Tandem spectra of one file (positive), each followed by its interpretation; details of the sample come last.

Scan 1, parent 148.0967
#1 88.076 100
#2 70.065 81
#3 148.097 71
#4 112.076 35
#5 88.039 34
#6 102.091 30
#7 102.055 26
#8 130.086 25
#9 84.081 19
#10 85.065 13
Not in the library, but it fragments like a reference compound (CC(O)CNC(CC(=O)O)C(=O)O) offset by -43.9898 = -CO2. Likely C6H13NO3, observed as [M+H]+. Reads as a carboxyl group missing. The formula is firmer than the structure. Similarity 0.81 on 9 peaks. RT 118 s.
Peak assignments: 148.097 = C6H14NO3+ (precursor); 130.086 = C6H12NO2+ (H2O lost); 112.076 = C6H10NO+ (2 H2O lost); 102.091 = C5H12NO+ (CH2O2 lost); 88.076 = C4H10NO+ (C2H4O2 lost); 88.039 = C3H6NO2+ (C3H8O lost); 84.081 = C5H10N+ (CH2O2 + H2O lost); 70.065 = C4H8N+ (C2H6O3 lost)

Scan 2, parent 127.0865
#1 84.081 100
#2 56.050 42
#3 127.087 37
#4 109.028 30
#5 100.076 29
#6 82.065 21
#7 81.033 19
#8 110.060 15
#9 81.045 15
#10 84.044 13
Ion formula C6H11N2O+; adduct and structure open. RT 118 s.
Peak assignments: 127.087 = C6H11N2O+ (precursor); 110.060 = C6H8NO+ (NH3 lost); 100.076 = C5H10NO+ (HCN lost); 84.081 = C5H10N+ (HNCO lost); 84.044 = C4H6NO+ (C2H5N lost); 82.065 = C5H8N+ (CH3NO lost); 81.045 = C4H5N2+ (C2H6O lost); 81.033 = C5H5O+ (CH6N2 lost); 56.050 = C3H6N+ (C3H5NO lost)

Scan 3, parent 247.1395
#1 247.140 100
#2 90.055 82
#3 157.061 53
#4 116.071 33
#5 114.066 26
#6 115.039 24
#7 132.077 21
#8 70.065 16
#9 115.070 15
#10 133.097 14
Likely formula C9H18N4O4 ([M+H]+, ion C9H19N4O4+). Class: Carboxylic acids and derivatives. RT 118 s.
Peak assignments: 247.140 = C9H19N4O4+ (precursor); 157.061 = C6H9N2O3+ (C3H10N2O lost); 133.097 = C5H13N2O2+; 132.077 = C4H10N3O2+; 116.071 = C5H10NO2+; 115.039 = C5H7O3+; 114.066 = C4H8N3O+; 90.055 = C3H8NO2+; 70.065 = C4H8N+

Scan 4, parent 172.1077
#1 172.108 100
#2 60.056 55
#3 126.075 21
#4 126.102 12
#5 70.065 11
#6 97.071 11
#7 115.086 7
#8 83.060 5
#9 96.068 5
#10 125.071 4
Ion formula C7H14N3O2+; adduct and structure open. RT 119 s.
Peak assignments: 172.108 = C7H14N3O2+ (precursor); 126.102 = C6H12N3+ (CH2O2 lost); 125.071 = C6H9N2O+ (CH5NO lost); 115.086 = C5H11N2O+ (C2H3NO lost); 83.060 = C4H7N2+ (C3H7NO2 lost); 70.065 = C4H8N+

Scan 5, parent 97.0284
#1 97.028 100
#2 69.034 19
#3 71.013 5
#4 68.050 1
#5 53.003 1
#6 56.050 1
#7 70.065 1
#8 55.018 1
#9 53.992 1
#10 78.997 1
Ion formula C5H5O2+; adduct and structure open. RT 119 s.
Peak assignments: 97.028 = C5H5O2+ (precursor); 71.013 = C3H3O2+ (C2H2 lost); 69.034 = C4H5O+ (CO lost); 53.003 = C3HO+ (C2H4O lost)

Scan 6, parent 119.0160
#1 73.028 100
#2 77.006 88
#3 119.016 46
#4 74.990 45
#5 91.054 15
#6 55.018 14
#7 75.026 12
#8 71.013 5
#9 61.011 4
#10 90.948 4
Ion formula C4H7O2S+; adduct and structure open. This ion alone may not settle the call. RT 120 s.
Peak assignments: 119.016 = C4H7O2S+ (precursor); 77.006 = C2H5OS+ (C2H2O lost); 75.026 = C3H7S+ (CO2 lost); 74.990 = C2H3OS+ (C2H4O lost); 73.028 = C3H5O2+ (CH2S lost); 71.013 = C3H3O2+ (CH4S lost); 61.011 = C2H5S+ (C2H2O2 lost); 55.018 = C3H3O+ (CH4OS lost)

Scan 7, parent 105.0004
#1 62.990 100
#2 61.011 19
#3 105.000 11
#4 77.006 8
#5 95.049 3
Ion formula C3H5O2S+; adduct and structure open. RT 122 s.
Peak assignments: 105.000 = C3H5O2S+ (precursor); 77.006 = C2H5OS+ (CO lost); 62.990 = CH3OS+ (C2H2O lost); 61.011 = C2H5S+ (CO2 lost)

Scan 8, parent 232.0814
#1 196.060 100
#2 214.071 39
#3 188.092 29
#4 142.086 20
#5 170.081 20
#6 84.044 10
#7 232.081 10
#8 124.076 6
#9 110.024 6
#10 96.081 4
Ion formula C9H14NO6+; adduct and structure open. Class: Carboxylic acids and derivatives. RT 123 s.
Peak assignments: 232.081 = C9H14NO6+ (precursor); 214.071 = C9H12NO5+ (H2O lost); 196.060 = C9H10NO4+ (2 H2O lost); 188.092 = C8H14NO4+ (CO2 lost); 170.081 = C8H12NO3+ (CH2O3 lost); 142.086 = C7H12NO2+ (C2H2O4 lost); 124.076 = C7H10NO+; 110.024 = C5H4NO2+; 84.044 = C4H6NO+

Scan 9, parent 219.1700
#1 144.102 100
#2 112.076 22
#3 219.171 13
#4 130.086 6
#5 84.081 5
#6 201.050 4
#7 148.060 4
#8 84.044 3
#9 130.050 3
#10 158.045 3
Ion formula C10H23N2O3+; adduct and structure open. RT 124 s.
Peak assignments: 219.171 = C10H23N2O3+ (precursor); 144.102 = C7H14NO2+ (C3H9NO lost); 130.086 = C6H12NO2+ (C4H11NO lost); 112.076 = C6H10NO+; 84.081 = C5H10N+

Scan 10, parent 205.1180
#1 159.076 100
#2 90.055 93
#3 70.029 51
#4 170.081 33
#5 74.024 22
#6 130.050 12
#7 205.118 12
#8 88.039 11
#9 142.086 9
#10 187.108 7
Likely formula C8H16N2O4 ([M+H]+, ion C8H17N2O4+). RT 125 s.
Peak assignments: 205.118 = C8H17N2O4+ (precursor); 187.108 = C8H15N2O3+ (H2O lost); 170.081 = C8H12NO3+ (H2O + NH3 lost); 159.076 = C6H11N2O3+ (C2H6O lost); 142.086 = C7H12NO2+ (CH5NO2 lost); 130.050 = C5H8NO3+ (C3H9NO lost); 90.055 = C3H8NO2+; 88.039 = C3H6NO2+; 74.024 = C2H4NO2+; 70.029 = C3H4NO+

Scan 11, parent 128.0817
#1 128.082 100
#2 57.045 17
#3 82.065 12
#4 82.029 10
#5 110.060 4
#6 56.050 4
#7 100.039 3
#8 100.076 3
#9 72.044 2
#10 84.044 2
Ion formula C5H10N3O+; adduct and structure open. RT 125 s.
Peak assignments: 128.082 = C5H10N3O+ (precursor); 84.044 = C4H6NO+ (CH4N2 lost); 82.029 = C4H4NO+ (CH6N2 lost); 72.044 = C3H6NO+ (C2H4N2 lost); 57.045 = C2H5N2+ (C3H5NO lost); 56.050 = C3H6N+ (C2H4N2O lost)

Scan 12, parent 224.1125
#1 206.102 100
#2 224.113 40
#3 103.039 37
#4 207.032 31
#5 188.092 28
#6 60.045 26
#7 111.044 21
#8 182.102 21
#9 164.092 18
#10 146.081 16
Likely formula C8H17NO6 ([M+H]+, ion C8H18NO6+). Class: Organooxygen compounds. RT 125 s.
Peak assignments: 224.113 = C8H18NO6+ (precursor); 206.102 = C8H16NO5+ (H2O lost); 188.092 = C8H14NO4+ (2 H2O lost); 182.102 = C6H16NO5+ (C2H2O lost); 164.092 = C6H14NO4+ (C2H4O2 lost); 146.081 = C6H12NO3+ (C2H6O3 lost); 111.044 = C6H7O2+; 103.039 = C4H7O3+; 60.045 = C2H6NO+
Structure candidates for C8H17NO6 [M+H]+, most likely first: N-(1,3,4,5,6-pentahydroxyhexan-2-yl)acetamide, CC(=O)NC(CO)C(O)C(O)C(O)CO (18%); N-[(2S,3R,4R,5R)-2,3,4,5,6-pentahydroxyhexyl]acetamide, CC(=O)NCC(O)C(O)C(O)C(O)CO (9%); something else (73%)

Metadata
Organism or sample type: Homo sapiens
Material: urine
Method: LC-MS/MS positive, data-dependent MS2 setting IE1
Treatment: smokers
Data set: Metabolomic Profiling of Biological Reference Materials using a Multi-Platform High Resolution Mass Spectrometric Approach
